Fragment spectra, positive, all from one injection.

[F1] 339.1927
[137.060, 1000] [C8H9O2+] [321.182, 576] [95.086, 340] [C7H11+] [81.070, 324] [C6H9+] [109.101, 282] [C8H13+] [291.101, 272] [69.071, 223] [C5H9+] [74.097, 220] [67.055, 203] [C5H7+] [295.132, 202]
Call: Likely formula C20H28O3 ([M+Na]+, ion C20H28NaO3+). (p = 0.99). It comes off at 8.5 min.

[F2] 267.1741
[155.086, 1000] [C12H11+] [225.127, 930] [C16H17O+] [207.117, 436] [C16H15+] [197.132, 387] [C15H17+] [171.081, 358] [C12H11O+] [227.143, 334] [C16H19O+] [267.175, 305] [precursor] [181.101, 254] [C14H13+] [95.086, 251] [C7H11+] [213.128, 247] [C15H17O+]
Call: Ion formula C19H23O+; adduct and structure open. May be an in-source fragment. (p = 1.00). It comes off at 8.5 min.

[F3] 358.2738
[74.097, 1000] [C4H12N+] [57.071, 111] [C4H9+] [137.060, 107] [C8H9O2+] [138.063, 51] [75.100, 48] [93.071, 47] [C7H9+] [107.086, 41] [C8H11+] [81.070, 39] [95.086, 36] [269.154, 35]
Call: Ion formula C23H36NO2+; adduct and structure open. This ion alone may not settle the call. (p = 0.93). It comes off at 8.6 min.

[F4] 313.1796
[185.096, 1000] [C13H13O+] [313.179, 223] [precursor] [211.112, 179] [C15H15O+] [186.099, 160] [197.096, 134] [C14H13O+] [267.174, 109] [269.189, 88] [147.080, 66] [145.065, 61] [C10H9O+] [161.096, 51] [C11H13O+]
Call: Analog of 1,4a-dimethyl-9-oxo-7-propan-2-yl-3,4,10,10a-tetrahydro-2H-phenanthrene-1-carboxylic acid (CC(C)c1ccc2c(c1)C(=O)CC1C(C)(C(=O)O)CCCC21C); mass difference -2.0157, -H2. Likely C20H24O3, observed as [M+H]+. Suggests two fewer hydrogens (one more ring or double bond). The scaffold is a hypothesis. It comes off at 8.6 min.

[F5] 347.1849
[347.184, 1000] [precursor] [95.050, 991] [C6H7O+] [301.179, 948] [283.169, 934] [285.184, 800] [107.086, 720] [C8H11+] [74.097, 708] [95.086, 644] [C7H11+] [159.117, 589] [133.101, 577]
Call: Ion formula C20H27O5+; adduct and structure open. (p = 1.00). It comes off at 8.6 min.

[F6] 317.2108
[317.210, 1000] [precursor] [149.096, 875] [107.086, 229] [C8H11+] [95.086, 227] [C7H11+] [81.070, 222] [C6H9+] [257.190, 217] [121.101, 216] [271.203, 211] [161.096, 209] [C11H13O+] [109.101, 204] [C8H13+]
Call: Likely formula C20H28O3 ([M+H]+, ion C20H29O3+). Class: Prenol lipids. (p = 0.95). It comes off at 8.6 min.
Structure candidates for C20H28O3 [M+H]+, most likely first: CC(C)C1C=CC2=C(CCC3C(C)(C(=O)O)CCCC23C)C1=O (29%); C=CC1(C)CC2CCC3C(C)(C(=O)O)CCCC3(C)C2=CC1=O (13%); CC(C)C1=CC2=CCC3C(C)(C(=O)O)CCCC3(C)C2CC1=O (11%); C=C1C(=O)C23CCC1CC2C1(C)CCCC(C)(C(=O)O)C1CC3 (7%); CC1=CC23CCC4C(C)(C(=O)O)CCCC4(C)C2CC1C(=O)C3 (4%); none of these (36%)

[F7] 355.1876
[137.060, 1000] [C8H9O2+] [74.097, 272] [151.039, 265] [C8H7O3+] [337.177, 148] [C20H26NaO3+] [95.086, 81] [C7H11+] [138.063, 78] [327.121, 70] [69.071, 66] [C5H9+] [107.086, 64] [C8H11+] [355.190, 64] [precursor]
Call: Likely formula C20H28O4 ([M+Na]+, ion C20H28NaO4+). (p = 0.95). It comes off at 8.6 min.

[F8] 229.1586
[229.158, 1000] [precursor] [185.133, 312] [C14H17+] [171.117, 253] [C13H15+] [147.080, 198] [173.096, 177] [C12H13O+] [145.101, 174] [143.085, 151] [C11H11+] [97.065, 145] [C6H9O+] [131.085, 137] [157.101, 133] [C12H13+]
Call: Ion formula C16H21O+; adduct and structure open. (p = 1.00). It comes off at 8.7 min.

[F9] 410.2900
[74.097, 1000] [95.086, 189] [C7H11+] [175.148, 188] [C13H19+] [149.096, 125] [119.086, 124] [C9H11+] [203.143, 122] [C14H19O+] [93.070, 118] [C7H9+] [107.086, 114] [C8H11+] [57.071, 107] [C4H9+] [221.153, 102] [C14H21O2+]
Call: Ion formula C23H40NO5+; adduct and structure open. (p = 0.97). It comes off at 8.7 min.

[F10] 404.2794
[74.097, 1000] [C4H12N+] [57.071, 112] [C4H9+] [377.064, 107] [81.070, 105] [C6H9+] [93.070, 98] [C7H9+] [392.090, 87] [133.101, 85] [105.070, 82] [C8H9+] [107.086, 82] [C8H11+] [121.101, 80]
Call: Ion formula C24H38NO4+; adduct and structure open. (p = 0.94). It comes off at 8.8 min.

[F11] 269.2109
[109.101, 1000] [C8H13+] [133.101, 848] [151.112, 821] [C10H15O+] [213.127, 608] [171.081, 559] [81.070, 501] [C6H9+] [227.143, 448] [107.086, 447] [C8H11+] [147.080, 433] [83.086, 383] [C6H11+]
Call: Ion formula C16H29O3+; adduct and structure open. (p = 0.94). It comes off at 8.8 min.
Structure candidates for C16H28O3 [M+H]+, most likely first: COC(C)(C)CCCC(C)CC=CC(C)=CC(=O)O (26%); 1alpha,6beta-dihydroxyambrox, CC1(C)CCC(O)C2(C)C1C(O)CC1(C)OCCC12 (20%); 1alpha,3beta-dihydroxyambrox, CC12CCC3C(C)(C)C(O)CC(O)C3(C)C1CCO2 (9%); none of these (45%)

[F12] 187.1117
[187.112, 1000] [precursor] [117.070, 365] [C9H9+] [145.065, 195] [C10H9O+] [159.117, 169] [172.088, 87] [C12H12O+•] [131.086, 64] [145.101, 59] [105.070, 53] [C8H9+] [172.052, 44] [119.086, 40] [C9H11+]
Call: Ion formula C13H15O+; adduct and structure open. (p = 0.98). It comes off at 8.8 min.

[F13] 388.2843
[74.097, 1000] [C4H12N+] [57.071, 111] [C4H9+] [107.086, 52] [C8H11+] [95.086, 41] [C7H11+] [75.100, 41] [81.070, 41] [C6H9+] [121.101, 39] [93.071, 36] [317.212, 36] [119.086, 35]
Call: Ion formula C24H38NO3+; adduct and structure open. (p = 1.00). It comes off at 8.8 min.

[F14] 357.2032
[191.104, 1000] [C10H16NaO2+] [137.060, 451] [C8H9O2+] [192.107, 123] [151.039, 94] [C8H7O3+] [357.205, 78] [precursor] [74.097, 67] [138.063, 39] [175.075, 32] [147.080, 32] [327.122, 29]
Call: Likely formula C20H30O4 ([M+Na]+, ion C20H30NaO4+). (p = 0.93). It comes off at 8.9 min.

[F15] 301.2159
[187.112, 1000] [C13H15O+] [188.115, 167] [301.216, 158] [precursor] [199.112, 97] [C14H15O+] [120.056, 89] [213.127, 58] [C15H17O+] [173.096, 55] [C12H13O+] [201.127, 45] [C14H17O+] [159.080, 43] [C11H11O+] [149.096, 40]
Call: Ion formula C20H29O2+; adduct and structure open. Class: Prenol lipids. (p = 1.00). It comes off at 8.9 min.

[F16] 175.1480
[175.148, 1000] [precursor] [119.086, 936] [C9H11+] [133.101, 754] [105.070, 559] [C8H9+] [147.080, 496] [160.052, 392] [148.097, 336] [91.055, 292] [C7H7+] [131.086, 282] [93.070, 268] [C7H9+]
Call: Ion formula C13H19+; adduct and structure open. (p = 1.00). It comes off at 8.9 min.

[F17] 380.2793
[74.097, 1000] [93.070, 383] [C7H9+] [133.101, 323] [151.112, 283] [C10H15O+] [81.070, 179] [C6H9+] [95.086, 173] [C7H11+] [167.107, 171] [C10H15O2+] [107.086, 167] [C8H11+] [105.070, 150] [C8H9+] [137.060, 146] [C8H9O2+]
Call: Ion formula C22H38NO4+; adduct and structure open. (p = 0.99). It comes off at 8.9 min.

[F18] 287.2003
[287.200, 1000] [precursor] [161.060, 646] [C10H9O2+] [213.127, 569] [C15H17O+] [227.143, 475] [171.080, 474] [C12H11O+] [95.086, 430] [C7H11+] [133.101, 422] [147.081, 401] [145.101, 397] [243.138, 385] [C16H19O2+]
Call: Ion formula C19H27O2+; adduct and structure open. (p = 0.98). It comes off at 8.9 min.

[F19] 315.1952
[187.112, 1000] [C13H15O+] [315.195, 454] [precursor] [269.190, 250] [147.080, 208] [188.115, 158] [199.112, 113] [C14H15O+] [215.143, 108] [C15H19O+] [213.127, 106] [C15H17O+] [271.205, 104] [227.143, 102] [C16H19O+]
Call: Formula C20H26O3, ion [M+H]+. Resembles 1,4a-dimethyl-9-oxo-7-propan-2-yl-3,4,10,10a-tetrahydro-2H-phenanthrene-1-carboxylic acid (CC(C)c1ccc2c(c1)C(=O)CC1C(C)(C(=O)O)CCCC21C) but not peak for peak; possibly an isomer. Belongs to Lipids and lipid-like molecules / Prenol lipids. It comes off at 8.9 min.

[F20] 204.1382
[204.138, 1000] [precursor] [145.065, 743] [C10H9O+] [113.964, 555] [117.070, 517] [C9H9+] [105.070, 279] [C8H9+] [131.974, 275] [119.086, 274] [C9H11+] [147.117, 237] [C11H15+] [145.101, 223] [159.117, 208]
Call: Ion formula C13H18NO+; adduct and structure open. (p = 0.96). It comes off at 8.9 min.

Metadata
Source given for the study: environmental samples
MS platform: Q Exactive HF
Preparation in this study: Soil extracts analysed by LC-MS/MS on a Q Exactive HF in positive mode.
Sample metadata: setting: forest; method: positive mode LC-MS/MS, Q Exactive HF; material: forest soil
Data set: Tuebingen Forest Soil Meta-Metabolome
Accession: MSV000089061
